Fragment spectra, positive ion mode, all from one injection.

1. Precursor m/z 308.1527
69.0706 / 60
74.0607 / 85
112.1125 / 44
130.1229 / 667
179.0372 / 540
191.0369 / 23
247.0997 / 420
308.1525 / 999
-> C16H22ClN3O, seen as [M+H]+. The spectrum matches Cletoquine, Clc1ccc2c(NC(C)CCCNCCO)ccnc2c1 (MSI level 2). Observed at 1.3 min.
Peak formulas, by exact mass: 69.0706 C5H9+ | 74.0607 C3H8NO+ | 112.1125 C7H14N+ | 130.1229 C7H16NO+ (*C(C)CCCNCCO) | 179.0372 C9H8ClN2+ (*Nc1ccnc2cc(Cl)ccc12) | 191.0369 C10H8ClN2+ | 247.0997 C14H16ClN2+ (*CCCC(C)Nc1ccnc2cc(Cl)ccc12) | 308.1525 precursor

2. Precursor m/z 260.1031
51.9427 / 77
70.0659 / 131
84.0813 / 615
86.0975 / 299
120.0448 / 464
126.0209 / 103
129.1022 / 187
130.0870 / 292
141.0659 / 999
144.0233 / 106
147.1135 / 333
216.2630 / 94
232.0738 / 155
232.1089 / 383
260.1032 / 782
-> Formula C13H13N3O3 ([M+H]+), rings plus double bonds: 9. No structure assigned. Observed at 1.4 min.
Peak formulas, by exact mass: 70.0659 C4H8N+ | 84.0813 C5H10N+ | 120.0448 C7H6NO+ | 141.0659 C6H9N2O2+ | 232.1089 C12H14N3O2+ | 260.1032 precursor

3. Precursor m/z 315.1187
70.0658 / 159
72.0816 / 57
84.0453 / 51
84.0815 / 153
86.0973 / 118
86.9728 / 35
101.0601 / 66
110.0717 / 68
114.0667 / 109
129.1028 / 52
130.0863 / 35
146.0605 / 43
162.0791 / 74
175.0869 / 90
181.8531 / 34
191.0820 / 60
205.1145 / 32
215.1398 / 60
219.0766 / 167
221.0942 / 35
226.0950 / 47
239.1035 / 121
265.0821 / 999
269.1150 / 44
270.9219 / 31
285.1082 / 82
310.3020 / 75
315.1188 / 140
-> C13H19N2O7+; most likely C13H18N2O7 as [M+H]+. No structure assigned. Observed at 1.1 min.
Possible structures for C13H18N2O7 [M+H]+ (probability): COC1=C(NC(CO)C(=O)O)C=C(CO)CC1=NCC(=O)O (in silico) (0.11) | something else (0.89)
Peak formulas, by exact mass: 70.0658 C4H8N+ | 72.0816 C4H10N+ | 84.0453 C4H6NO+ | 84.0815 C5H10N+ | 86.0973 C5H12N+ | 101.0601 C5H9O2+ | 129.1028 C6H13N2O+ | 146.0605 C9H8NO+ | 175.0869 C10H11N2O+ | 191.0820 C10H11N2O2+ | 215.1398 C10H19N2O3+ | 219.0766 C11H11N2O3+ | 239.1035 C11H15N2O4+ | 265.0821 C12H13N2O5+ | 269.1150 C12H17N2O5+ | 285.1082 C12H17N2O6+ | 315.1188 precursor

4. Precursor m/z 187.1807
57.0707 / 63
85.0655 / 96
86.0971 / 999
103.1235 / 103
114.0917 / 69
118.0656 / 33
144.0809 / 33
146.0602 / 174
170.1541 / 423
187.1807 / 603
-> C10H23N2O+; most likely C10H22N2O as [M+H]+. No structure assigned. Observed at 0.9 min.
Possible structures for C10H22N2O [M+H]+ (probability): C5:0 Cadaverine, CCCCC(=O)NCCCCCN (in silico) (0.08) | N-(5-aminopentyl)-3-methylbutanamide, CC(C)CC(=O)NCCCCCN (in silico) (0.04) | something else (0.88)
Peak formulas, by exact mass: 57.0707 C4H9+ | 85.0655 C5H9O+ | 86.0971 C5H12N+ | 103.1235 C5H15N2+ | 114.0917 C6H12NO+ | 170.1541 C10H20NO+ | 187.1807 precursor

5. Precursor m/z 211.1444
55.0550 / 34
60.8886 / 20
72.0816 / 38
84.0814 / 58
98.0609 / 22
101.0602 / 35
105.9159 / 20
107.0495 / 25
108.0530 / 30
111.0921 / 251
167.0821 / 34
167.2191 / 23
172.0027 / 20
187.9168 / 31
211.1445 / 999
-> Composition C11H19N2O2+; not identified further. Observed at 0.8 min.
Peak formulas, by exact mass: 55.0550 C4H7+ | 72.0816 C4H10N+ | 84.0814 C5H10N+ | 98.0609 C5H8NO+ | 101.0602 C5H9O2+ | 107.0495 C7H7O+ | 111.0921 C6H11N2+ | 167.0821 C8H11N2O2+ | 211.1445 precursor

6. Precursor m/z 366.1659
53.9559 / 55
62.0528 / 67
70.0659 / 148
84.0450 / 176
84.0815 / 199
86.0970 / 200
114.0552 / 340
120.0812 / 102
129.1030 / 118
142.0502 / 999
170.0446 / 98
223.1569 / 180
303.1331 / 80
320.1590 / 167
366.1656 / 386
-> C17H24N3O6+ fits the precursor and fragments; [M+H]+ of C17H23N3O6. Structure not assigned. Observed at 0.9 min.
Peak formulas, by exact mass: 70.0659 C4H8N+ | 84.0450 C4H6NO+ | 84.0815 C5H10N+ | 86.0970 C5H12N+ | 114.0552 C5H8NO2+ | 120.0812 C8H10N+ | 129.1030 C6H13N2O+ | 142.0502 C6H8NO3+ | 170.0446 C7H8NO4+ | 223.1569 C13H21NO2+• | 366.1656 precursor

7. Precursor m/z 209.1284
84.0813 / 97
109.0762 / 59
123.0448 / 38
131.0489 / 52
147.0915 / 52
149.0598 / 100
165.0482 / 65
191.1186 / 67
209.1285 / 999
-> Composition C11H17N2O2+; not identified further. Observed at 1.2 min.
Peak formulas, by exact mass: 84.0813 C5H10N+ | 109.0762 C6H9N2+ | 123.0448 C7H7O2+ | 131.0489 C9H7O+ | 147.0915 C9H11N2+ | 149.0598 C9H9O2+ | 191.1186 C11H15N2O+ | 209.1285 precursor

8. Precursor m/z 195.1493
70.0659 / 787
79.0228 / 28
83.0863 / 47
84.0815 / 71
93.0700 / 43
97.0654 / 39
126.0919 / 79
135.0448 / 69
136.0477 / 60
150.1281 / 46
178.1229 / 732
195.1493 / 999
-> Composition C11H19N2O+; not identified further. Observed at 1.1 min.
Peak formulas, by exact mass: 70.0659 C4H8N+ | 83.0863 C6H11+ | 84.0815 C5H10N+ | 93.0700 C7H9+ | 97.0654 C6H9O+ | 126.0919 C7H12NO+ | 150.1281 C10H16N+ | 178.1229 C11H16NO+ | 195.1493 precursor

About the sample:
Species: Homo sapiens
Mass spectrometer: Q Exactive
Run details: time: visit T1; extract: methanol-water (1:1); clinical group: rheumatoid arthritis; method: C18 reverse phase, ESI positive, Q Exactive; material: feces; treatment: anti-inflammatory diet
Study: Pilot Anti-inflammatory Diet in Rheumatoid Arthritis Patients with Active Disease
Keywords: rheumatoid arthritis, diet
Accession: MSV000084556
